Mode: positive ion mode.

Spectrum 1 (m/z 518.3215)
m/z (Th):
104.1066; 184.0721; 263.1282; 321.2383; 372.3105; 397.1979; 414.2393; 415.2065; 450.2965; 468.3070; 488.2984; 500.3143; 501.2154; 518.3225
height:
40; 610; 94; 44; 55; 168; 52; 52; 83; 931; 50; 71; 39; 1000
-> LPC 18:3, C26H48NO7P, [M+H]+; lysophosphatidylcholine by its class-specific fragments. Eluted at 1.1 min.
Peak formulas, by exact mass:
  518.3225 precursor
  500.3143 C26H47NO6P+ (loss of H2O)
  468.3070 C22H47NO7P+ (loss of C4H2)
  450.2965 C22H45NO6P+ (loss of C4H4O)
  414.2393 C21H37NO5P+ (loss of C5H12O2)
  372.3105 C21H42NO4+ (loss of C5H7O3P)
  263.1282 C15H19O4+
  184.0721 C5H15NO4P+
  104.1066 C5H14NO+

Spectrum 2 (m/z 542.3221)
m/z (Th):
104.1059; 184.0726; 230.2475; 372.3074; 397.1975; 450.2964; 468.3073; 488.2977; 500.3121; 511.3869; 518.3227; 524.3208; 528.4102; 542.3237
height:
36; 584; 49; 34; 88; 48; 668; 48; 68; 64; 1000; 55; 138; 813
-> Fragments are those of a lysophosphatidylcholine. Mass fits LPC 20:5, C28H48NO7P, as [M+H]+. Eluted at 1.1 min.
Peak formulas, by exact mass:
  542.3237 precursor
  500.3121 C26H47NO6P+ (loss of C2H2O)
  450.2964 C22H45NO6P+ (loss of C6H4O)
  230.2475 C14H32NO+
  184.0726 C5H15NO4P+

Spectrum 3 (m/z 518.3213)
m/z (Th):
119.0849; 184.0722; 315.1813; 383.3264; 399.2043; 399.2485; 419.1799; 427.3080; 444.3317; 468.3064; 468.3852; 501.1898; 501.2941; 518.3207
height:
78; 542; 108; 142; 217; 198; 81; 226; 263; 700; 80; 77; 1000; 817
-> lysophosphatidylcholine; LPC 18:3; C26H48NO7P; [M+H]+. Eluted at 1.2 min.
Peak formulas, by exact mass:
  518.3207 precursor
  501.2941 C26H46O7P+ (loss of NH3)
  468.3064 C22H47NO7P+ (loss of C4H2)
  399.2485 C18H40O7P+ (loss of C8H9N)
  184.0722 C5H15NO4P+
  119.0849 C9H11+

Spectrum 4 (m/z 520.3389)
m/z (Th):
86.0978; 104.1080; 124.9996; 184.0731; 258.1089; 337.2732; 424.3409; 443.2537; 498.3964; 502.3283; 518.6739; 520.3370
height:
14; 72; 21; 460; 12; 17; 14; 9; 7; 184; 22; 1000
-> LPC 18:2, C26H50NO7P, [M+H]+; lysophosphatidylcholine by its class-specific fragments. Eluted at 1.4 min.
Peak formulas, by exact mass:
  520.3370 precursor
  502.3283 C26H49NO6P+ (loss of H2O)
  184.0731 C5H15NO4P+
  124.9996 C2H6O4P+

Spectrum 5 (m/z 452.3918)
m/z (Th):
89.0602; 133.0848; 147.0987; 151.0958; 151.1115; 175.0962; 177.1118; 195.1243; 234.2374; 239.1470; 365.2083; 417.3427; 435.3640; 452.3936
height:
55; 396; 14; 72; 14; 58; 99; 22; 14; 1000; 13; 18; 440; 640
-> Likely formula C24H50O6 ([M+NH4]+, ion C24H54NO6+). Likely class: Organooxygen compounds. Eluted at 2.8 min.
Peak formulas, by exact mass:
  452.3936 precursor
  239.1470 C10H23O6+
  175.0962 C8H15O4+
  151.0958 C6H15O4+
Possible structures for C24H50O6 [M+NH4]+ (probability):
  CCCCCCCCCCCCCCOCCOCCOCCOCCOCCO (0.43)
  CCCCCCCCCCCCC(C)OCCOCCOCCOCCOCCO (in silico) (0.05)
  not listed (0.52)

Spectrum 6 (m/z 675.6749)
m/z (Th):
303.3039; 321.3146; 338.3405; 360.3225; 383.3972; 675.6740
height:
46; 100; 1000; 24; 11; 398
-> Composition C44H87N2O2+; not identified further. Likely class: Fatty Acyls. Eluted at 4.5 min.
Peak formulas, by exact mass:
  675.6740 precursor
  338.3405 C22H44NO+
  321.3146 C22H41O+
  303.3039 C22H39+

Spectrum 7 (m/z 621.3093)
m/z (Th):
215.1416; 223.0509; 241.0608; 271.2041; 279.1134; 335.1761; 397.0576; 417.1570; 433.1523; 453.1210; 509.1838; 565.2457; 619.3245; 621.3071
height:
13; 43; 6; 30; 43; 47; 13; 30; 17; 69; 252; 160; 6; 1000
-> Likely formula C33H50O7P2 ([M+H]+, ion C33H51O7P2+). Likely class: Benzene and substituted derivatives. Eluted at 4.7 min.
Peak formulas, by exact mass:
  621.3071 precursor
  565.2457 C29H43O7P2+ (loss of C4H8)
  509.1838 C25H35O7P2+ (loss of C8H16)
  453.1210 C21H27O7P2+ (loss of C12H24)
  433.1523 C19H31O7P2+ (loss of C14H20)
  417.1570 C19H31O6P2+
  397.0576 C17H19O7P2+
  335.1761 C19H28O3P+
  279.1134 C15H20O3P+
  271.2041 C19H27O+
  223.0509 C11H12O3P+
  215.1416 C15H19O+
Possible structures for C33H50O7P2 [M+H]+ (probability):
  CC(C)(C)c1ccc(OP2OCC3(CO2)COP(=O)(Oc2ccc(C(C)(C)C)cc2C(C)(C)C)OC3)c(C(C)(C)C)c1 (0.30)
  CC(C)(C)c1ccc(OP2(=O)OCC3(CO2)COP(=O)(c2ccc(C(C)(C)C)cc2C(C)(C)C)OC3)c(C(C)(C)C)c1 (in silico) (0.04)
  not listed (0.66)

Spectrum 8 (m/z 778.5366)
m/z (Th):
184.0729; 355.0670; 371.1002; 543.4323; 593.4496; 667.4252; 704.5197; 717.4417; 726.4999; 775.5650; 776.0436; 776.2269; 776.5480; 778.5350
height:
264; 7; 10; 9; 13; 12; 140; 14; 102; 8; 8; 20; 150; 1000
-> Level 3: PC 36:6 | C44H76NO8P | [M+H]+. Eluted at 5.6 min.
Peak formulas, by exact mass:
  778.5350 precursor
  726.4999 C44H71O6P+•
  593.4496 C32H66O7P+ (loss of C12H11NO)
  184.0729 C5H15NO4P+

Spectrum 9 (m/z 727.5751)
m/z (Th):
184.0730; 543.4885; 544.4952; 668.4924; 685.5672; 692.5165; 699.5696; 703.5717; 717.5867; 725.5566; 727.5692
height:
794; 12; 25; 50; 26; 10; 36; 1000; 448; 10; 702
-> sphingomyelin; SM 36:3;O2; C41H79N2O6P; [M+H]+. Eluted at 5.9 min.
Peak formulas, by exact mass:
  727.5692 precursor
  184.0730 C5H15NO4P+

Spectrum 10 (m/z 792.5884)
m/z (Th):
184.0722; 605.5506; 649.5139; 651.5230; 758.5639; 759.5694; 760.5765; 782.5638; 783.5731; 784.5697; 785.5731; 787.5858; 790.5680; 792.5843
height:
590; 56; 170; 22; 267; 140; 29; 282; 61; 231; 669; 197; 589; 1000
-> Level 3: PC O-38:6 | C46H82NO7P | [M+H]+. Eluted at 6.4 min.
Peak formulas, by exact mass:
  792.5843 precursor
  605.5506 C39H73O4+ (loss of C7H10NO3P)
  184.0722 C5H15NO4P+

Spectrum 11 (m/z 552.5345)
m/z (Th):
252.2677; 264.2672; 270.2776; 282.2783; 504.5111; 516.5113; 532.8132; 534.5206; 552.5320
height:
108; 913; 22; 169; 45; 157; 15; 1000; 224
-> Fragments are those of a ceramide. Mass fits Cer 18:1;O2/17:0, C35H69NO3, as [M+H]+. Eluted at 7.2 min.
Peak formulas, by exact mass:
  552.5320 precursor
  534.5206 C35H68NO2+ (loss of H2O)
  516.5113 C35H66NO+ (loss of 2 H2O)
  504.5111 C34H66NO+ (loss of CH4O2)
  282.2783 C18H36NO+
  264.2672 C18H34N+
  252.2677 C17H34N+

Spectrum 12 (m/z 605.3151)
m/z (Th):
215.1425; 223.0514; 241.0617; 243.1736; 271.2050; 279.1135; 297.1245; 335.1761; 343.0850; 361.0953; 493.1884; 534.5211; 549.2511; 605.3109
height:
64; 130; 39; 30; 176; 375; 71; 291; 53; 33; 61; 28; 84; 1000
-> C33H50O6P2, [M+H]+: Bis (2,4-di-tert-butylphenyl) pentaerythritol diphosphite or an isomer (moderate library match). O(c1ccc(C(C)(C)C)cc1C(C)(C)C)P1OCC2(CO1)COP(Oc1ccc(C(C)(C)C)cc1C(C)(C)C)OC2. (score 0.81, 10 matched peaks). Eluted at 7.3 min.
Peak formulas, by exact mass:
  605.3109 precursor
  335.1761 C19H28O3P+
  279.1135 C15H20O3P+
  271.2050 C19H27O+
  243.1736 C17H23O+
  223.0514 C11H12O3P+
  215.1425 C15H19O+

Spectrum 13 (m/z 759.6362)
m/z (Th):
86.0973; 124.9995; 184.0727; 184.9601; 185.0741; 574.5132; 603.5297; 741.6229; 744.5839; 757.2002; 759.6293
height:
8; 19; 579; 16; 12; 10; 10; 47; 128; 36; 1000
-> SM 38:1;O2, C43H87N2O6P, [M+H]+; sphingomyelin by its class-specific fragments. Eluted at 7.4 min.
Peak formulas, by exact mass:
  759.6293 precursor
  741.6229 C43H86N2O5P+ (loss of H2O)
  184.0727 C5H15NO4P+

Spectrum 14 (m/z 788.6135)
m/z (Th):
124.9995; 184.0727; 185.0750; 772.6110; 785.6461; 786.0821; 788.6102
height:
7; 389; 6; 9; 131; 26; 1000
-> PC 36:1, C44H86NO8P, [M+H]+; phosphatidylcholine by its class-specific fragments. Eluted at 7.6 min.
Peak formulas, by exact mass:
  788.6102 precursor
  184.0727 C5H15NO4P+

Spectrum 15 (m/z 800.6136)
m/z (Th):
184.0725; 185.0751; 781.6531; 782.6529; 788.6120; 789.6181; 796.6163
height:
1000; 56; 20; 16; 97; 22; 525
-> Composition C45H87NO8P+; not identified further. Likely class: Glycerophospholipids. Eluted at 7.6 min.
Peak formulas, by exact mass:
  184.0725 C5H15NO4P+

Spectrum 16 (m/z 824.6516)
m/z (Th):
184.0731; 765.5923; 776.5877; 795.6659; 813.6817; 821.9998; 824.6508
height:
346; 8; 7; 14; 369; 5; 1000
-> Lipid: PC O-40:4 (C48H90NO7P, [M+H]+). Eluted at 8.1 min.
Peak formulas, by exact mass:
  824.6508 precursor
  184.0731 C5H15NO4P+

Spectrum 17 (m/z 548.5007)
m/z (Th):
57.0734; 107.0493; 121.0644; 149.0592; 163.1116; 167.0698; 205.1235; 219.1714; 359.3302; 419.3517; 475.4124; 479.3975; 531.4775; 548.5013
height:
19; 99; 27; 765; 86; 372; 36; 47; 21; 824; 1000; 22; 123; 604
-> Composition C35H66NO3+; not identified further. Likely class: Fatty Acyls. Eluted at 8.2 min.
Peak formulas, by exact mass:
  548.5013 precursor
  531.4775 C35H63O3+ (loss of NH3)
  475.4124 C31H55O3+ (loss of C4H11N)
  419.3517 C27H47O3+ (loss of C8H19N)
  167.0698 C9H11O3+
  163.1116 C11H15O+
  149.0592 C9H9O2+
  107.0493 C7H7O+

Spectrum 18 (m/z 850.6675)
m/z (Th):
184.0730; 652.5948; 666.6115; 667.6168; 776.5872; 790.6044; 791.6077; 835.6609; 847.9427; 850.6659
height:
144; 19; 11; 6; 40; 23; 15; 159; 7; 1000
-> Level 3: PC O-42:5 | C50H92NO7P | [M+H]+. Only the total of carbons and double bonds is known. Eluted at 8.2 min.
Peak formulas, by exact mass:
  850.6659 precursor
  790.6044 C47H85NO6P+ (loss of C3H8O)
  184.0730 C5H15NO4P+

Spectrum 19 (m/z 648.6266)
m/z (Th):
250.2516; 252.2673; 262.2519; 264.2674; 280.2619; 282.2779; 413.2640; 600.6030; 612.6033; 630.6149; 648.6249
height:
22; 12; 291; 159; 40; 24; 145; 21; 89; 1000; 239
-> Composition C42H82NO3+; not identified further. Likely class: Sphingolipids. Eluted at 8.6 min.
Peak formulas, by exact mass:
  648.6249 precursor
  630.6149 C42H80NO2+ (loss of H2O)
  612.6033 C42H78NO+ (loss of 2 H2O)
  264.2674 C18H34N+
  262.2519 C18H32N+

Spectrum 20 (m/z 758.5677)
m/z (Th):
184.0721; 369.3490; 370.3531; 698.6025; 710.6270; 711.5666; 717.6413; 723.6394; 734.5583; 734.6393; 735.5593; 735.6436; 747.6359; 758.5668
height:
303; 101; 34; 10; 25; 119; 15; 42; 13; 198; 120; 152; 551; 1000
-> Lipid: PC 34:2 (C42H80NO8P, [M+H]+). Eluted at 9.2 min.
Peak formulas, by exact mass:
  758.5668 precursor
  369.3490 C27H45+
  184.0721 C5H15NO4P+

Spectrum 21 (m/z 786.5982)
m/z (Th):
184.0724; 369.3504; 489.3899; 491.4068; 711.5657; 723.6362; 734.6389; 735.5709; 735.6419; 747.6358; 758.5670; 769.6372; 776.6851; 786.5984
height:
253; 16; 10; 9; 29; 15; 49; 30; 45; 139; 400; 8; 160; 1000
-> Fragments are those of a phosphatidylcholine. Mass fits PC 36:2, C44H84NO8P, as [M+H]+. Eluted at 9.2 min.
Peak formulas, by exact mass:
  786.5984 precursor
  758.5670 C42H81NO8P+ (loss of C2H4)
  711.5657 C42H80O6P+ (loss of C2H5NO2)
  184.0724 C5H15NO4P+

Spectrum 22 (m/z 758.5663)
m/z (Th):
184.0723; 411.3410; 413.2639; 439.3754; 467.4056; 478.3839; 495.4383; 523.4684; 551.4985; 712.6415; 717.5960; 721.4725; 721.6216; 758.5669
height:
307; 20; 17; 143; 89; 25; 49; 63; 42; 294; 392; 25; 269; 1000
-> Lipid: PC 34:2 (C42H80NO8P, [M+H]+). Eluted at 9.5 min.
Peak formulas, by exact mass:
  758.5669 precursor
  551.4985 C35H67O4+
  523.4684 C33H63O4+
  495.4383 C31H59O4+
  467.4056 C29H55O4+
  439.3754 C27H51O4+
  413.2639 C19H42O7P+
  184.0723 C5H15NO4P+

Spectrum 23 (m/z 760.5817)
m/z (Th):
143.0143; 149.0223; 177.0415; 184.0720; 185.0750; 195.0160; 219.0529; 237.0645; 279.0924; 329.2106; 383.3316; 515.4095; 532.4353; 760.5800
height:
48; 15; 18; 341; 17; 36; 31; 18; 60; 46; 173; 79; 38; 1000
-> Fragments are those of a phosphatidylcholine. Mass fits PC 34:1, C42H82NO8P, as [M+H]+. Only the total of carbons and double bonds is known. Eluted at 9.6 min.
Peak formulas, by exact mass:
  760.5800 precursor
  383.3316 C27H43O+
  329.2106 C21H29O3+
  195.0160 C8H5NO5+•
  184.0720 C5H15NO4P+
  149.0223 C8H5O3+

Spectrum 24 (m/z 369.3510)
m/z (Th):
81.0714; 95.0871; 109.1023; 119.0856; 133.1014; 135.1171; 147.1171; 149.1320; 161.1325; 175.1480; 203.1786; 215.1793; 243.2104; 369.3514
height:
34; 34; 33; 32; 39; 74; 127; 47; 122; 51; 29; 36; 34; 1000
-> Composition C27H45+; not identified further. Likely class: Steroids and steroid derivatives. Eluted at 10.9 min.
Peak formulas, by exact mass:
  369.3514 precursor
  243.2104 C18H27+ (loss of C9H18)
  215.1793 C16H23+ (loss of C11H22)
  203.1786 C15H23+ (loss of C12H22)
  175.1480 C13H19+ (loss of C14H26)
  161.1325 C12H17+
  149.1320 C11H17+
  147.1171 C11H15+
  135.1171 C10H15+
  133.1014 C10H13+
  119.0856 C9H11+

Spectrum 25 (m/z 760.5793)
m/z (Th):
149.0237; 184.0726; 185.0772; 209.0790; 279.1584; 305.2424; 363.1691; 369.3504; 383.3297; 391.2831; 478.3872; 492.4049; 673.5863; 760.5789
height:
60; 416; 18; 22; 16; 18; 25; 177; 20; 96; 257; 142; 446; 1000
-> Fragments are those of a phosphatidylcholine. Mass fits PC 34:1, C42H82NO8P, as [M+H]+. Eluted at 11.2 min.
Peak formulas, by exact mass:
  760.5789 precursor
  673.5863 C40H82O5P+ (loss of C2HNO3)
  492.4049 C30H54NO4+
  478.3872 C29H52NO4+
  391.2831 C24H39O4+
  383.3297 C27H43O+
  369.3504 C27H45+
  363.1691 C20H28O4P+
  209.0790 C11H13O4+
  184.0726 C5H15NO4P+
  149.0237 C8H5O3+

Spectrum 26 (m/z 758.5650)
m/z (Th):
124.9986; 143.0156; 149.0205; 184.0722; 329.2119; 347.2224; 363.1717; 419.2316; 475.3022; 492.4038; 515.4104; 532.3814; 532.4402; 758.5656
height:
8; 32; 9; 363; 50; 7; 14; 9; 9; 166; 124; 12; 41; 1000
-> [M+H]+ of PC 34:2, C42H80NO8P (rule-based lipid annotation). Eluted at 11.4 min.
Peak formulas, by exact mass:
  758.5656 precursor
  492.4038 C30H54NO4+
  329.2119 C21H29O3+
  184.0722 C5H15NO4P+

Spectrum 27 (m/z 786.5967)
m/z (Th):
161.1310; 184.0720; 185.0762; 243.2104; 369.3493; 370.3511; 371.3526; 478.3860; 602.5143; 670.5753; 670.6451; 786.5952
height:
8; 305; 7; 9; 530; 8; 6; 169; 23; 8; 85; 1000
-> Level 3: PC 36:2 | C44H84NO8P | [M+H]+. Eluted at 11.4 min.
Peak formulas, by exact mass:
  786.5952 precursor
  602.5143 C38H68NO4+ (loss of C6H17O4P)
  478.3860 C29H52NO4+
  369.3493 C27H45+
  184.0720 C5H15NO4P+

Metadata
Species: Homo sapiens
Run details: material: plasma
Study: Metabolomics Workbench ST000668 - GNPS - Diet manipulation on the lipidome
